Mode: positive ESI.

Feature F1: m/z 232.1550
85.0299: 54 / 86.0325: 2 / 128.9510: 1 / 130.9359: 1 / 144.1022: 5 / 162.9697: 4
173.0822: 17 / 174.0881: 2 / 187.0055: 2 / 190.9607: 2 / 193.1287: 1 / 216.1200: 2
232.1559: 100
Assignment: Level 3: CAR 4:0 | C11H21NO4 | [M+H]+. tR 156 s.
Peak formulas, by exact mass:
- 144.1022 C7H14NO2+ (C4H8O2 lost)
- 173.0822 C8H13O4+ (C3H9N lost)
- 232.1559 C11H22NO4+ precursor

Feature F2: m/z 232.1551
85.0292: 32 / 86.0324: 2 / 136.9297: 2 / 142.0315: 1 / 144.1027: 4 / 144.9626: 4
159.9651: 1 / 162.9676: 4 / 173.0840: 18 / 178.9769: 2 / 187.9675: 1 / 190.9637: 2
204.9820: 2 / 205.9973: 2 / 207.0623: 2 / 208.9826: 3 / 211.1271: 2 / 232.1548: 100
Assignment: Composition C11H22NO4+; not identified further. (p = 0.93). tR 158 s.
Peak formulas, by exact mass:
- 85.0292 C4H5O2+
- 144.1027 C7H14NO2+ (C4H8O2 lost)
- 232.1548 C11H22NO4+ precursor

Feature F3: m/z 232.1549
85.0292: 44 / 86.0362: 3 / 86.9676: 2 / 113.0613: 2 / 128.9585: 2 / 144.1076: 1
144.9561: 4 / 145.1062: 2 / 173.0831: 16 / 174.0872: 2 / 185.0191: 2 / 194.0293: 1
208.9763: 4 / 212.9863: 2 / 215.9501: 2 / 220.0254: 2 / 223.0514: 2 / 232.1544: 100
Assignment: Composition C11H22NO4+; not identified further. (p = 0.99). tR 159 s.
Peak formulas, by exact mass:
- 85.0292 C4H5O2+
- 232.1544 C11H22NO4+ precursor

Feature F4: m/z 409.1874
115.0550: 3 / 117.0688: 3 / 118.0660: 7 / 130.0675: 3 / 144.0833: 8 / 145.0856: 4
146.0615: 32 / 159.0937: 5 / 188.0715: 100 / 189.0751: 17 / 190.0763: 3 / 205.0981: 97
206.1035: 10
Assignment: Composition C22H25N4O4+; not identified further. Likely class: Indoles and derivatives. (p = 0.99). tR 171 s.
Peak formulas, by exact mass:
- 118.0660 C8H8N+
- 146.0615 C9H8NO+
- 188.0715 C11H10NO2+
- 205.0981 C11H13N2O2+

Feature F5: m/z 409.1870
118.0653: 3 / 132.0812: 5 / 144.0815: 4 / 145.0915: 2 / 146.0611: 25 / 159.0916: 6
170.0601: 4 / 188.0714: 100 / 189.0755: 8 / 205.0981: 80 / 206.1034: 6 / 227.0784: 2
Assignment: Composition C22H25N4O4+; not identified further. Likely class: Indoles and derivatives. (p = 0.99). tR 173 s.
Peak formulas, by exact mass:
- 132.0812 C9H10N+
- 144.0815 C10H10N+
- 146.0611 C9H8NO+
- 159.0916 C10H11N2+
- 170.0601 C11H8NO+
- 188.0714 C11H10NO2+
- 205.0981 C11H13N2O2+

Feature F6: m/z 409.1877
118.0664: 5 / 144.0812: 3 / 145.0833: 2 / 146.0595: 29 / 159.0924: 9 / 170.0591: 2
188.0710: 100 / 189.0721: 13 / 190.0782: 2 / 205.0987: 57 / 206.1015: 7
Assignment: Composition C22H25N4O4+; not identified further. Likely class: Indoles and derivatives. (p = 0.99). tR 174 s.
Peak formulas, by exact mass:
- 118.0664 C8H8N+
- 146.0595 C7H6N4+•
- 159.0924 C10H11N2+
- 188.0710 C11H10NO2+
- 205.0987 C11H13N2O2+

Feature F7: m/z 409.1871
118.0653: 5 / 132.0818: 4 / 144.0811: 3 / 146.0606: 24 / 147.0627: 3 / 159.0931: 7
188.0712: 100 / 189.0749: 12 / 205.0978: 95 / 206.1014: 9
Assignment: Composition C22H25N4O4+; not identified further. Likely class: Indoles and derivatives. (p = 0.99). tR 176 s.
Peak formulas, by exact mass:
- 118.0653 C8H8N+
- 146.0606 C9H8NO+
- 159.0931 C10H11N2+
- 188.0712 C11H10NO2+
- 205.0978 C11H13N2O2+

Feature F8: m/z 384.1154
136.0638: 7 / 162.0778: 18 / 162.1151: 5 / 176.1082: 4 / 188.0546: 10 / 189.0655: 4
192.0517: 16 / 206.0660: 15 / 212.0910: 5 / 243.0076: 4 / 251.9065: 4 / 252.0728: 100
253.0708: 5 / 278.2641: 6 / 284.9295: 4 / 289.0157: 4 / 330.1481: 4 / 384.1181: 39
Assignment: [M+H]+ of C14H17N5O8. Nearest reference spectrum S-N6-succinyladenosine, OCC1OC(n2cnc3c(NC(CC(=O)O)C(=O)O)ncnc32)C(O)C1O; the fit is partial, so an isomer is as likely. Compound class: Purine nucleosides. tR 186 s.
Peak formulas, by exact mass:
- 206.0660 C7H12NO6+
- 384.1181 C14H18N5O8+ precursor

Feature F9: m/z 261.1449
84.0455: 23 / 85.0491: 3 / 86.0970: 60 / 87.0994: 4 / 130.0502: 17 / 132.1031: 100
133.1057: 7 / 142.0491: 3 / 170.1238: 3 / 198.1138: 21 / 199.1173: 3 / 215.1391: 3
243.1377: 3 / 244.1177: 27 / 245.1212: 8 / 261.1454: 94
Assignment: [M+H]+ of gamma-Glutamylleucine (C11H20N2O5); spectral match. CC(C)CC(NC(=O)CCC(N)C(=O)O)C(=O)O Stereochemistry is not determined. tR 190 s.
Peak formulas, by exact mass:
- 84.0455 C4H6NO+
- 86.0970 C5H12N+
- 130.0502 C5H8NO3+
- 132.1031 C6H14NO2+
- 198.1138 C10H16NO3+ (CH5NO2 lost)
- 261.1454 C11H21N2O5+ precursor

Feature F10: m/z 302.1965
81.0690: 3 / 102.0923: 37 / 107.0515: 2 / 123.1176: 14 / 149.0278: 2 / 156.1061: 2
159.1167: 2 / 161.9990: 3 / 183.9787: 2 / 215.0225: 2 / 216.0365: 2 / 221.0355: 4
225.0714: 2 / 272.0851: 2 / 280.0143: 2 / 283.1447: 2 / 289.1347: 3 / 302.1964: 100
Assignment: Composition C15H28NO5+; not identified further. (p = 0.91). tR 190 s.
Peak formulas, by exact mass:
- 102.0923 C5H12NO+
- 123.1176 C9H15+
- 159.1167 C12H15+
- 302.1964 C15H28NO5+ precursor
Possible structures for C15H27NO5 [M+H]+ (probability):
- CCON1C(C)(C)CC(OC(=O)CCC(=O)O)CC1(C)C: 0.15
- CC1(C)CC(OC(=O)CCC(=O)O)CC(C)(C)N1CCO: 0.13
- other: 0.72

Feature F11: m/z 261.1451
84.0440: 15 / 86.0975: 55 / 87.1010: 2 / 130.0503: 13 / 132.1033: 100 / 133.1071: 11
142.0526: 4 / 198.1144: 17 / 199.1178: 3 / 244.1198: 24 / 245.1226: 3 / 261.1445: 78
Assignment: Neutral formula C11H20N2O5 ([M+H]+); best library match gamma-Glutamylleucine, SMILES CC(C)CC(NC(=O)CCC(N)C(=O)O)C(=O)O. No standard was run, so an isomer is possible. tR 191 s.
Peak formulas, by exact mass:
- 84.0440 C4H6NO+
- 86.0975 C5H12N+
- 130.0503 C5H8NO3+
- 132.1033 C6H14NO2+
- 198.1144 C10H16NO3+ (CH5NO2 lost)
- 244.1198 C11H18NO5+ (NH3 lost)
- 261.1445 C11H21N2O5+ precursor

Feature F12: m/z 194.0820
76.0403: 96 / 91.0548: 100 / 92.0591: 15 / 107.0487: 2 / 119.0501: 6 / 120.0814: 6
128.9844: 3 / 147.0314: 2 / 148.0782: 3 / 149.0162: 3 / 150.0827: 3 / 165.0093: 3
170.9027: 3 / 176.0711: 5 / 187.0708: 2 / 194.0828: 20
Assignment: Level 2: Phenylacetylglycine | C10H11NO3 | [M+H]+ | O=C(O)CNC(=O)Cc1ccccc1 A positional isomer or stereoisomer could give the same spectrum. tR 213 s.
Peak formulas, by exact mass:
- 76.0403 C2H6NO2+
- 91.0548 C7H7+ benzyl/tropylium
- 120.0814 C8H10N+ (C2H2O3 lost)
- 176.0711 C10H10NO2+ (H2O lost)
- 194.0828 C10H12NO3+ precursor

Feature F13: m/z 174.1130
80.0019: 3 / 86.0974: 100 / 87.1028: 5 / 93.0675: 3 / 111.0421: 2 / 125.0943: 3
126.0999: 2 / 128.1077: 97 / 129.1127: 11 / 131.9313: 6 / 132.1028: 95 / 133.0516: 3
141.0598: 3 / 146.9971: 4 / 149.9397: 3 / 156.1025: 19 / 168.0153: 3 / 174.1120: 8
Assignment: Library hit: N-acetyl-l-leucine; C8H15NO3; [M+H]+; CC(=O)NC(CC(C)C)C(=O)O. No standard was run, so an isomer is possible. Class: Organic acids and derivatives > Carboxylic acids and derivatives. tR 227 s.
Peak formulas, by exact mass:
- 86.0974 C5H12N+ (C3H4O3 lost)
- 128.1077 C7H14NO+ (CH2O2 lost)
- 132.1028 C6H14NO2+ (C2H2O lost)
- 156.1025 C8H14NO2+ (H2O lost)
- 174.1120 C8H16NO3+ precursor

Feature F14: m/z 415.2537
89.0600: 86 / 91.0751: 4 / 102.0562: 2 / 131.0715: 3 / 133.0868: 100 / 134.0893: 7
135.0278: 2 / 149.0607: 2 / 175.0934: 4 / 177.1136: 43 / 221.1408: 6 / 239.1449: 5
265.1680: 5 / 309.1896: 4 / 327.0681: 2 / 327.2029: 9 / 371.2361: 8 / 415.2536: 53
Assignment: Nonaethylene glycol, C18H38O10, [M+H]+, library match (level 2). SMILES OCCOCCOCCOCCOCCOCCOCCOCCOCCO. tR 234 s.
Peak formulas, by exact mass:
- 89.0600 C4H9O2+ from *CCOCCO
- 91.0751 C4H11O2+ from *CCOCCO
- 131.0715 C6H11O3+
- 133.0868 C6H13O3+ from *CCOCCOCCO
- 177.1136 C8H17O4+ from *CCOCCOCCOCCO
- 327.2029 C14H31O8+ from *OCCOCCOCCOCCOCCOCCOCCO
- 415.2536 C18H39O10+ precursor

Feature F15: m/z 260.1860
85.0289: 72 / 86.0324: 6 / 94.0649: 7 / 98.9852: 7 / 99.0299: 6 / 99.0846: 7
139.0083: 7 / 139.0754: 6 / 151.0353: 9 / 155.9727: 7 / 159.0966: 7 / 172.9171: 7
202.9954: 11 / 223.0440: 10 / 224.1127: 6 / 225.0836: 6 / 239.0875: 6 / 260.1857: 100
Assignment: Composition C13H26NO4+; not identified further. (p = 0.97). tR 242 s.
Peak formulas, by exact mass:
- 85.0289 C4H5O2+
- 94.0649 C6H8N+
- 139.0754 C8H11O2+
- 260.1857 C13H26NO4+ precursor

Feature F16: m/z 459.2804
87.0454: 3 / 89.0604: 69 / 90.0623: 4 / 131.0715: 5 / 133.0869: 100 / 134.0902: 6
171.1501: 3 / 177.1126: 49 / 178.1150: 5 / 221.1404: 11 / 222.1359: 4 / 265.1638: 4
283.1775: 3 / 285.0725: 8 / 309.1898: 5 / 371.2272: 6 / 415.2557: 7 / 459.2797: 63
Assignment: Formula C20H42O11, ion [M+H]+. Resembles decaethylene glycol (C(COCCO)OCCOCCOCCOCCOCCOCCOCCOCCO) but not peak for peak; possibly an isomer. Compound class: Organooxygen compounds. tR 243 s.
Peak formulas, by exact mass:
- 87.0454 C4H7O2+
- 89.0604 C4H9O2+
- 131.0715 C6H11O3+
- 133.0869 C6H13O3+
- 177.1126 C8H17O4+
- 221.1404 C10H21O5+
- 283.1775 C12H27O7+
- 415.2557 C18H39O10+ (C2H4O lost)
- 459.2797 C20H43O11+ precursor

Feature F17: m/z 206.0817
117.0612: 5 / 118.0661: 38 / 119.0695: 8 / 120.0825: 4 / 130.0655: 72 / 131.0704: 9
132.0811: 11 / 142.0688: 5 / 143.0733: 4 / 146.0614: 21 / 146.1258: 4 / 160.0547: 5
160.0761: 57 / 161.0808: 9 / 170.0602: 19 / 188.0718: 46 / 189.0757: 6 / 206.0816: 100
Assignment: C11H11NO3, seen as [M+H]+. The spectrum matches Indolelactic acid, c1cccc2[nH]cc(CC(O)C(=O)O)c12 (MSI level 2). tR 247 s.
Peak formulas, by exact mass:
- 118.0661 C8H8N+ from *c1c[nH]c2ccccc12
- 130.0655 C9H8N+ indolylmethyl (quinolinium)
- 132.0811 C9H10N+ from *Cc1c[nH]c2ccccc12
- 146.0614 C9H8NO+ (C2H4O2 lost)
- 160.0761 C10H10NO+ (CH2O2 lost)
- 170.0602 C11H8NO+ (2 H2O lost)
- 188.0718 C11H10NO2+ (H2O lost)
- 206.0816 C11H12NO3+ precursor

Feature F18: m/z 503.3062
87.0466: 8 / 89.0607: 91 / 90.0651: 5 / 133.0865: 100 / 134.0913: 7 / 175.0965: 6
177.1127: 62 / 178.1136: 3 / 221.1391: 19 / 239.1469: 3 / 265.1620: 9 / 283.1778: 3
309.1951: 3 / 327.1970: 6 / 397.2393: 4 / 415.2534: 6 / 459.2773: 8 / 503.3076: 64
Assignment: [M+H]+, C22H46O12, C(COCCOCCOCCO)OCCOCCOCCOCCOCCOCCOCCO, undecaethylene glycol [level 2] A positional isomer or stereoisomer could give the same spectrum. (Organic oxygen compounds / Organooxygen compounds). tR 249 s.
Peak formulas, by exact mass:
- 89.0607 C4H9O2+ from *CCOCCO
- 133.0865 C6H13O3+ from *CCOCCOCCO
- 175.0965 C8H15O4+
- 177.1127 C8H17O4+ from *CCOCCOCCOCCO
- 221.1391 C10H21O5+ from *CCOCCOCCOCCOCCO
- 283.1778 C12H27O7+ from *OCCOCCOCCOCCOCCOCCO
- 503.3076 C22H47O12+ precursor

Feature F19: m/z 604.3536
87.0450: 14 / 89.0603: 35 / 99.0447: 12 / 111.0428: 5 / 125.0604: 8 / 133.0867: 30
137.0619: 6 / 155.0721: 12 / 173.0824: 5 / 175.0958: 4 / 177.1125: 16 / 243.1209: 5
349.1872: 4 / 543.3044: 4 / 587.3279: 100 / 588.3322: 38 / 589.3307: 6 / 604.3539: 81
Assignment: Ion C26H54NO14+, likely [M+NH4]+ of C26H50O14; structure open. (p = 0.95). tR 254 s.
Peak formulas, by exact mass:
- 87.0450 C4H7O2+
- 89.0603 C4H9O2+
- 99.0447 C5H7O2+
- 125.0604 C7H9O2+
- 133.0867 C6H13O3+
- 155.0721 C8H11O3+
- 173.0824 C8H13O4+
- 177.1125 C8H17O4+
- 587.3279 C26H51O14+ (NH3 lost)
- 604.3539 C26H54NO14+ precursor

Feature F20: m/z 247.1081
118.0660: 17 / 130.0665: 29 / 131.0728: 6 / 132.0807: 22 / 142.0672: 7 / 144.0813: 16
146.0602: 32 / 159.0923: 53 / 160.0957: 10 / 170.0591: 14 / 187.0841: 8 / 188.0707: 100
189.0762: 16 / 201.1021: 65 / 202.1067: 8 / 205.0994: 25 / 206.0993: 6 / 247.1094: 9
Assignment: Putatively N-Acetyltryptophan (C13H14N2O3, [M+H]+): CC(=O)NC(Cc1c[nH]c2ccccc12)C(=O)O No standard was run, so an isomer is possible. tR 254 s.
Peak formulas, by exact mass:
- 118.0660 C8H8N+ from *c1c[nH]c2ccccc12
- 130.0665 C9H8N+ indolylmethyl (quinolinium)
- 132.0807 C9H10N+ from *Cc1c[nH]c2ccccc12
- 144.0813 C10H10N+
- 146.0602 C9H8NO+
- 159.0923 C10H11N2+ tryptophan immonium
- 188.0707 C11H10NO2+ from *C(Cc1c[nH]c2ccccc12)C(=O)O
- 247.1094 C13H15N2O3+ precursor

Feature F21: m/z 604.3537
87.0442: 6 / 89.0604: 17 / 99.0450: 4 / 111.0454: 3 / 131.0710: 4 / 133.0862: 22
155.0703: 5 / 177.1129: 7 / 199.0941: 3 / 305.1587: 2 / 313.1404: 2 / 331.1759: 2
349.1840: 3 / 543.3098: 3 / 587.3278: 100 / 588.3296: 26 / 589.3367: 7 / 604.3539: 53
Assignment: Ion C26H54NO14+, likely [M+NH4]+ of C26H50O14; structure open. (p = 0.95). tR 255 s.
Peak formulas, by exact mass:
- 87.0442 C4H7O2+
- 89.0604 C4H9O2+
- 99.0450 C5H7O2+
- 133.0862 C6H13O3+
- 155.0703 C8H11O3+
- 177.1129 C8H17O4+
- 587.3278 C26H51O14+ (NH3 lost)
- 604.3539 C26H54NO14+ precursor

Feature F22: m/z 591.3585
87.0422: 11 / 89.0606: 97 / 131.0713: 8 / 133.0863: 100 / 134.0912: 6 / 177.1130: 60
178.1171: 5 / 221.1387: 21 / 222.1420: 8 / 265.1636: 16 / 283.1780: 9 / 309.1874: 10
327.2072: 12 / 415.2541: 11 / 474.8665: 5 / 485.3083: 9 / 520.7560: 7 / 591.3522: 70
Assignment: Level 3: C26H54O14 | [M+H]+ | HO-PEG13-OH or isomer | OCCOCCOCCOCCOCCOCCOCCOCCOCCOCCOCCOCCOCCO. tR 265 s.
Peak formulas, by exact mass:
- 89.0606 C4H9O2+
- 131.0713 C6H11O3+
- 133.0863 C6H13O3+
- 177.1130 C8H17O4+
- 221.1387 C10H21O5+

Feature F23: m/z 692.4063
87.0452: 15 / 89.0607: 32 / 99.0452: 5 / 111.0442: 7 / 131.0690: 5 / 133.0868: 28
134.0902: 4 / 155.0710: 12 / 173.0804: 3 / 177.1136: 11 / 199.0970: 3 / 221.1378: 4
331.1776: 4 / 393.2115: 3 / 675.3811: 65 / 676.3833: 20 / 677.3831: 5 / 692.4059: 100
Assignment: Ion C30H62NO16+, likely [M+NH4]+ of C30H58O16; structure open. (p = 0.91). tR 266 s.
Peak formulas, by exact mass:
- 87.0452 C4H7O2+
- 89.0607 C4H9O2+
- 99.0452 C5H7O2+
- 111.0442 C6H7O2+
- 133.0868 C6H13O3+
- 155.0710 C8H11O3+
- 177.1136 C8H17O4+
- 331.1776 C16H27O7+
- 675.3811 C30H59O16+ (NH3 lost)
- 692.4059 C30H62NO16+ precursor
Possible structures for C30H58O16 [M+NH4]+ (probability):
- OCCOCCOCCOCCOCCOCCOC1COC2C(OCCOCCOCCOCCOCCOCCO)COC12 (in silico): 0.08
- O=C(O)CCCCC(=O)OCCOCCOCCOCCOCCOCCOCCOCCOCCOCCOCCOCCO: 0.04
- O=C(CCCCC(=O)OCCOCCOCCOCCOCCOCCO)OCCOCCOCCOCCOCCOCCO (in silico): 0.03
- other: 0.85

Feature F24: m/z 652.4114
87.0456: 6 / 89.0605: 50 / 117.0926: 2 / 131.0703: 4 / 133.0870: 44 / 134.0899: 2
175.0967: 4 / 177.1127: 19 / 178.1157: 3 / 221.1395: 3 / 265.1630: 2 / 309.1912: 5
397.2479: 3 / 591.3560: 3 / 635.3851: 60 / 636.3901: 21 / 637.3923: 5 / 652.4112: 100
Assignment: C28H58O15, [M+NH4]+: HO-PEG14-OH or an isomer (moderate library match). OCCOCCOCCOCCOCCOCCOCCOCCOCCOCCOCCOCCOCCOCCO. tR 269 s.
Peak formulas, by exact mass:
- 89.0605 C4H9O2+
- 131.0703 C6H11O3+
- 133.0870 C6H13O3+
- 175.0967 C8H15O4+
- 177.1127 C8H17O4+
- 221.1395 C10H21O5+
- 635.3851 C28H59O15+ (NH3 lost)
- 652.4112 C28H62NO15+ precursor

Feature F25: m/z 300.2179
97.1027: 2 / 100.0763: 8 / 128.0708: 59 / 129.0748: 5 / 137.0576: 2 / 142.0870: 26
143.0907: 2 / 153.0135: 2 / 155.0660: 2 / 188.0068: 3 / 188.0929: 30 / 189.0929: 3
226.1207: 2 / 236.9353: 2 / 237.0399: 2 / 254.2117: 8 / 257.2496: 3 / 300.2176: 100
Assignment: Ion C16H30NO4+, likely [M+H]+ of C16H29NO4; structure open. Likely class: Carboxylic acids and derivatives. (p = 0.94). tR 346 s.
Peak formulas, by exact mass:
- 100.0763 C5H10NO+
- 128.0708 C6H10NO2+
- 142.0870 C7H12NO2+
- 188.0929 C8H14NO4+
- 254.2117 C15H28NO2+ (CH2O2 lost)
- 300.2176 C16H30NO4+ precursor
Possible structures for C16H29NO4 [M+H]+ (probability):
- 4-(2-ethylhexoxy)-4-oxo-2-pyrrolidin-1-ylbutanoic acid, CCCCC(CC)COC(=O)CC(C(=O)O)N1CCCC1: 0.22
- CCCCC(CC)COC(=O)CCN1CCCC1C(=O)O (in silico): 0.08
- other: 0.70

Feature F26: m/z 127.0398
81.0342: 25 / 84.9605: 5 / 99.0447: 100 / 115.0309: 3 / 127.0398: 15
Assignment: Composition C6H7O3+; not identified further. (p = 0.92). tR 356 s.
Peak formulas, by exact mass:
- 81.0342 C5H5O+ (CH2O2 lost)
- 99.0447 C5H7O2+ (CO lost)
- 127.0398 C6H7O3+ precursor

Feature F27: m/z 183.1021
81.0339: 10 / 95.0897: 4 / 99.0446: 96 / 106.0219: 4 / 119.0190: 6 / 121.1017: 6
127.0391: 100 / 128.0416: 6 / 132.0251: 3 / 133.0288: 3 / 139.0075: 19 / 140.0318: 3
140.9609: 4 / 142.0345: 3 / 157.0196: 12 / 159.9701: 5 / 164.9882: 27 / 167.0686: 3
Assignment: Composition C10H15O3+; not identified further. (p = 0.99). tR 357 s.
Peak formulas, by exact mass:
- 81.0339 C5H5O+
- 99.0446 C5H7O2+ (C5H8O lost)
- 121.1017 C9H13+ (CH2O3 lost)
- 127.0391 C6H7O3+ (C4H8 lost)

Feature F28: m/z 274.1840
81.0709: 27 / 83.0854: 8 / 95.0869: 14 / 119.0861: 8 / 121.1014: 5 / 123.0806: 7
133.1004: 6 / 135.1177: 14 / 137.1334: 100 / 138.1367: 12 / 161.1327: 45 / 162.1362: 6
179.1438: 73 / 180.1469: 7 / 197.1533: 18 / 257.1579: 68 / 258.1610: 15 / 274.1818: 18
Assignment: Ion formula probably C14H28NO2S+. (p = 0.70). tR 369 s.
Peak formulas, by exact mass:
- 81.0709 C6H9+
- 83.0854 C6H11+
- 95.0869 C7H11+
- 119.0861 C9H11+
- 121.1014 C9H13+
- 123.0806 C8H11O+
- 135.1177 C10H15+
- 137.1334 C10H17+
- 161.1327 C12H17+
- 179.1438 C12H19O+ (C2H9NOS lost)
- 257.1579 C14H25O2S+ (NH3 lost)
- 274.1818 C14H28NO2S+ precursor

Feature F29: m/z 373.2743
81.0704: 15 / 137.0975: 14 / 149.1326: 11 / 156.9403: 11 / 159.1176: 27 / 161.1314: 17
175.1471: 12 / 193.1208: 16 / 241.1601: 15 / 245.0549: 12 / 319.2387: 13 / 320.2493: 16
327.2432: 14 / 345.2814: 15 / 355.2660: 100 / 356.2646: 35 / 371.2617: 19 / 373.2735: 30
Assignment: Composition C24H37O3+; not identified further. (p = 0.97). tR 373 s.
Peak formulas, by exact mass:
- 81.0704 C6H9+
- 137.0975 C9H13O+
- 149.1326 C11H17+
- 159.1176 C12H15+
- 241.1601 C17H21O+
- 345.2814 C23H37O2+ (CO lost)
- 355.2660 C24H35O2+ (H2O lost)
- 373.2735 C24H37O3+ precursor

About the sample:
Organism or sample type: Mus musculus
Mass spectrometer: maXis 4G
Material: peripheral blood plasma
Setting: specific-pathogen-free
Extract: methanol
Dose: undiluted
Study: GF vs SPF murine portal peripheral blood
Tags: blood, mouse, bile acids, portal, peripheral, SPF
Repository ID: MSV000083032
